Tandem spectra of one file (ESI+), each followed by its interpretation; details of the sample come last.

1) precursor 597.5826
257.2476 = 100% C16H33O2+
275.2586 = 21% C16H35O3+
258.2508 = 17%
276.2615 = 3%
Interpretation: Ion formula C38H77O4+; adduct and structure open. Likely class: Fatty Acyls. (p = 1.00). RT 385 s.
Candidates for C19H38O2 [2M+H]+, with the chance of each: Isopropyl palmitate, CCCCCCCCCCCCCCCC(=O)OC(C)C (22%) | none of these (78%)

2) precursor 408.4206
408.4205 = 100% precursor
170.1542 = 11% C10H20NO+
184.1690 = 9% C11H22NO+
156.1384 = 7% C9H18NO+
198.1841 = 6% C12H24NO+
338.3422 = 5% C22H44NO+ (loss of C5H10)
212.2021 = 4%
240.2333 = 4%
226.2157 = 4% C14H28NO+
310.3109 = 3% C20H40NO+ (loss of C7H14)
Interpretation: Ion formula C27H54NO+; adduct and structure open. Likely class: Fatty Acyls. (p = 1.00). RT 387 s.

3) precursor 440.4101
184.1695 = 100% C11H22NO+
167.1428 = 45% C11H19O+
149.1320 = 44% C11H17+
202.1798 = 13% C11H24NO2+
185.1726 = 12%
150.1355 = 6%
168.1464 = 5%
170.1538 = 3%
Interpretation: Likely formula C27H53NO3 ([M+H]+, ion C27H54NO3+). (p = 0.94). RT 389 s.
Candidates for C27H53NO3 [M+H]+, with the chance of each: CCCCCCCCCCCCCCCC(=O)OC(CCCCCCCC)CC(N)=O (in silico) (12%) | none of these (88%)

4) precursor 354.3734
312.3263 = 100% C20H42NO+ (loss of C3H6)
354.3734 = 72% precursor
313.3306 = 21%
294.3156 = 3%
Interpretation: Likely formula C23H47NO ([M+H]+, ion C23H48NO+). (p = 0.95). RT 393 s.
Candidates for C23H47NO [M+H]+, with the chance of each: N,N-dimethylhenicosanamide, CCCCCCCCCCCCCCCCCCCCC(=O)N(C)C (12%) | N-propan-2-ylicosanamide, CCCCCCCCCCCCCCCCCCCC(=O)NC(C)C (4%) | none of these (84%)

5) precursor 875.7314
449.3596 = 100% C26H50NaO4+
435.3451 = 89%
447.3444 = 53% C26H48NaO4+
436.3493 = 26%
450.3629 = 26%
461.3608 = 22%
448.3463 = 16%
463.3741 = 16% C27H52NaO4+
462.3633 = 8%
464.3803 = 6%
Interpretation: 2-hydroxy myristic acid-C12:0, CCCCCCCCCCCC(=O)OC(CCCCCCCCCCC)CC(=O)O or a close isomer (C26H50O4, [2M+Na]+). This ion alone may not settle the call. (p = 0.92). RT 393 s.

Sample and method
MS platform: maXis
Study design: Synthetic mixtures of acyl esters were made by esterification with fatty acids of different chain lengths and analysed by LC-MS/MS to create reference MS/MS spectra. These spectra support reverse metabolomics searches of public data. No biological comparison is designed.
Material: synthetic acyl ester mixture with fatty acid C16:0
Method: LC-MS/MS, maXis Q-ToF, positive mode
Run type: standard
Data set: Synthetic mixtures of acyl esters
